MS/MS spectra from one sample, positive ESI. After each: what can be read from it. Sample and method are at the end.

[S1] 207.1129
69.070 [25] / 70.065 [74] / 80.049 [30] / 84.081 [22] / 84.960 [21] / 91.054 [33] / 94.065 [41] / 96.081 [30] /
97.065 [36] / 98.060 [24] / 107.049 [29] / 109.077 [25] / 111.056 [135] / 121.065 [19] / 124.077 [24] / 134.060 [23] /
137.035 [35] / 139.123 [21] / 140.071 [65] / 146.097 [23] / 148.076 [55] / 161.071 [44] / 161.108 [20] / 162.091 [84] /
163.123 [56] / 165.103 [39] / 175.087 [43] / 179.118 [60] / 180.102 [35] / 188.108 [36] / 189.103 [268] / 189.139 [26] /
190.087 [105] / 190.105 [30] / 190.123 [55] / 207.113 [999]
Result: The ion is C11H15N2O2+. It comes off at 162 s.
Annotated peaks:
  69.070 = C5H9+
  70.065 = C4H8N+
  80.049 = C5H6N+
  84.081 = C5H10N+
  91.054 = C7H7+
  94.065 = C6H8N+
  96.081 = C6H10N+
  97.065 = C6H9O+
  98.060 = C5H8NO+
  107.049 = C7H7O+
  109.077 = C6H9N2+ (loss of C5H6O2)
  111.056 = C5H7N2O+ (loss of C6H8O)
  121.065 = C8H9O+ (loss of C3H6N2O)
  124.077 = C7H10NO+ (loss of C4H5NO)
  134.060 = C8H8NO+ (loss of C3H7NO)
  137.035 = C6H5N2O2+ (loss of C5H10)
  140.071 = C7H10NO2+ (loss of C4H5N)
  146.097 = C10H12N+ (loss of CH3NO2)
  148.076 = C9H10NO+ (loss of C2H5NO)
  161.071 = C9H9N2O+ (loss of C2H6O)
  161.108 = C10H13N2+ (loss of CH2O2)
  162.091 = C10H12NO+ (loss of CH3NO)
  163.123 = C10H15N2+ (loss of CO2)
  165.103 = C9H13N2O+ (loss of C2H2O)
  175.087 = C10H11N2O+ (loss of CH4O)
  179.118 = C10H15N2O+ (loss of CO)
  180.102 = C10H14NO2+ (loss of HCN)
  189.103 = C11H13N2O+ (loss of H2O)
  190.087 = C11H12NO2+ (loss of NH3)
  207.113 = C11H15N2O2+ (precursor)

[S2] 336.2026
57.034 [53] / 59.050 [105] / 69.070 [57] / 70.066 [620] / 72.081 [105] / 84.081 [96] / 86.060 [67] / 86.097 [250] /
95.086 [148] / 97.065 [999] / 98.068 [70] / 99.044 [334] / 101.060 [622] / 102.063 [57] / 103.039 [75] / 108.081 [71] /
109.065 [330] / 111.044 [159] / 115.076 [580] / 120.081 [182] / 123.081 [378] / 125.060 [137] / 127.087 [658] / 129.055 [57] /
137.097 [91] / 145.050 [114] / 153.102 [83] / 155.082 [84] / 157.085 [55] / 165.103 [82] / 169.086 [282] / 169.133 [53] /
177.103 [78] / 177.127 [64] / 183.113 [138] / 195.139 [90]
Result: The ion is C15H30NO7+. It comes off at 163 s.
Annotated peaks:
  57.034 = C3H5O+
  59.050 = C3H7O+
  69.070 = C5H9+
  95.086 = C7H11+
  97.065 = C6H9O+
  99.044 = C5H7O2+
  101.060 = C5H9O2+
  103.039 = C4H7O3+
  109.065 = C7H9O+
  111.044 = C6H7O2+
  115.076 = C6H11O2+
  123.081 = C8H11O+
  125.060 = C7H9O2+
  129.055 = C6H9O3+
  137.097 = C9H13O+
  145.050 = C6H9O4+
  157.085 = C8H13O3+
  169.086 = C9H13O3+
  177.127 = C12H17O+
  195.139 = C12H19O2+

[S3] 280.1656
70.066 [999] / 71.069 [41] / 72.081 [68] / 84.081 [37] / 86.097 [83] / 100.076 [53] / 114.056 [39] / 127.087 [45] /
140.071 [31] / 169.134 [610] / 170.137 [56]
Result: The ion is C14H22N3O3+. This ion alone may not settle the call. It comes off at 163 s.
Annotated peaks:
  70.066 = C4H8N+
  72.081 = C4H10N+
  86.097 = C5H12N+
  100.076 = C5H10NO+
  127.087 = C6H11N2O+
  169.134 = C9H17N2O+

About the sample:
Sample origin: Homo sapiens
Acquired on: Q Exactive
Study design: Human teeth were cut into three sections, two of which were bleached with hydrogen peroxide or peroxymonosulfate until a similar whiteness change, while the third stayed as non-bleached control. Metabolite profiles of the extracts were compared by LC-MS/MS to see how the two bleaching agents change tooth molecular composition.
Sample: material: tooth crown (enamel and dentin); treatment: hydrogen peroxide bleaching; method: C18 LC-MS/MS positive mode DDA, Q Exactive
Project: phase 3 300 human teeth samples
